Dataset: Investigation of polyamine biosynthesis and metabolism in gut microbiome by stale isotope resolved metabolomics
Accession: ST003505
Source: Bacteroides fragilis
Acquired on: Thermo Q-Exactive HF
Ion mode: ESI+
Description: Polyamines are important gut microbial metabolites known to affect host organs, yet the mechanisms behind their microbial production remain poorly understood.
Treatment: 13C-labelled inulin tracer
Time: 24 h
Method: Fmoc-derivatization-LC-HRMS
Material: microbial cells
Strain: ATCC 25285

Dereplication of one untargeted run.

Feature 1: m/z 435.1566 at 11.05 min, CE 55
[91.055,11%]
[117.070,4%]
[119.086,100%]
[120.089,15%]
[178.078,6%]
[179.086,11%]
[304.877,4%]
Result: Composition C24H28KO5+; not identified further. This ion alone may not settle the call.
Fragment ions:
- 91.055 C7H7+
- 119.086 C9H11+
- 179.086 C14H11+

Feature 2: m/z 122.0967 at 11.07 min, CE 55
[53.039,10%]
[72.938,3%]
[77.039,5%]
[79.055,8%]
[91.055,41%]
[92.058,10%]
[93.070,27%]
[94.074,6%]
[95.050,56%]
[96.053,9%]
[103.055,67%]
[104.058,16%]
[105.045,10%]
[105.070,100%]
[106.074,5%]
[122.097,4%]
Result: Composition C8H12N+; not identified further. Likely class: Organonitrogen compounds.
Fragment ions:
- 53.039 C4H5+ (loss of C4H7N)
- 77.039 C6H5+ (loss of C2H7N)
- 79.055 C6H7+ (loss of C2H5N)
- 91.055 C7H7+ (loss of CH5N)
- 93.070 C7H9+ (loss of CH3N)
- 105.070 C8H9+ (loss of NH3)
- 122.097 C8H12N+ precursor

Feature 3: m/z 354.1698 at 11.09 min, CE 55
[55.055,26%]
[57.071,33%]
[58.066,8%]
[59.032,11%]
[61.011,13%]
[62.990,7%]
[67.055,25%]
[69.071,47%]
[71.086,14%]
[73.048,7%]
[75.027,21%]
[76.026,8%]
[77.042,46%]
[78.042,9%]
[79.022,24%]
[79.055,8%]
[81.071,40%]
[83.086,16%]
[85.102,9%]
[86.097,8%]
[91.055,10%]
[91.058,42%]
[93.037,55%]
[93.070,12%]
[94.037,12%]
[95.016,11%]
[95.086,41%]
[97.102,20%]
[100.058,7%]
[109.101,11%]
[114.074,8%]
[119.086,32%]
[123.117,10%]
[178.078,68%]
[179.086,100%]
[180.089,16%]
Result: Composition C21H24NO4+; not identified further.
Fragment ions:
- 55.055 C4H7+
- 57.071 C4H9+
- 58.066 C3H8N+
- 67.055 C5H7+
- 69.071 C5H9+
- 71.086 C5H11+
- 79.055 C6H7+
- 81.071 C6H9+
- 83.086 C6H11+
- 85.102 C6H13+
- 86.097 C5H12N+
- 91.055 C7H7+
- 93.070 C7H9+
- 95.086 C7H11+
- 97.102 C7H13+
- 109.101 C8H13+
- 119.086 C9H11+
- 123.117 C9H15+
- 178.078 C14H10+•
- 179.086 C14H11+ (loss of C7H13NO4)

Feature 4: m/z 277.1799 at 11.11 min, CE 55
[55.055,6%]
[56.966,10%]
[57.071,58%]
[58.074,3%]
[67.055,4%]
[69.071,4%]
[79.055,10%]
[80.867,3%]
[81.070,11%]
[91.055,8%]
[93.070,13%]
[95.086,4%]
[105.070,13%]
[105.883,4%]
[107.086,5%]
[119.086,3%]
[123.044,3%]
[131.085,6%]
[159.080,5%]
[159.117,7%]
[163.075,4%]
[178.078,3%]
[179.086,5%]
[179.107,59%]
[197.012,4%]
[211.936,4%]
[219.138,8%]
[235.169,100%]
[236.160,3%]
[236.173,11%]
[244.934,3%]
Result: Composition C17H25O3+; not identified further.
Fragment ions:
- 55.055 C4H7+
- 57.071 C4H9+
- 79.055 C6H7+ (loss of C11H18O3)
- 81.070 C6H9+ (loss of C11H16O3)
- 91.055 C7H7+ (loss of C10H18O3)
- 93.070 C7H9+ (loss of C10H16O3)
- 95.086 C7H11+ (loss of C10H14O3)
- 105.070 C8H9+ (loss of C9H16O3)
- 107.086 C8H11+ (loss of C9H14O3)
- 131.085 C10H11+ (loss of C7H14O3)
- 159.080 C11H11O+ (loss of C6H14O2)
- 159.117 C12H15+ (loss of C5H10O3)
- 163.075 C10H11O2+ (loss of C7H14O)
- 179.086 C14H11+ (loss of C3H14O3)
- 179.107 C11H15O2+ (loss of C6H10O)
- 219.138 C14H19O2+ (loss of C3H6O)
- 235.169 C15H23O2+ (loss of C2H2O)

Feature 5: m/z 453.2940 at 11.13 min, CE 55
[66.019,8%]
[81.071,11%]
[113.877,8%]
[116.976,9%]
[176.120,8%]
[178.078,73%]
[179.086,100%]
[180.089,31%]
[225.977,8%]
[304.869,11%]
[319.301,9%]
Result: Ion C22H42N2NaO6+, likely [M+Na]+ of C22H42N2O6; structure open. Likely class: Carboxylic acids and derivatives. This ion alone may not settle the call.
Fragment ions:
- 81.071 C6H9+
- 178.078 C14H10+•
- 179.086 C14H11+
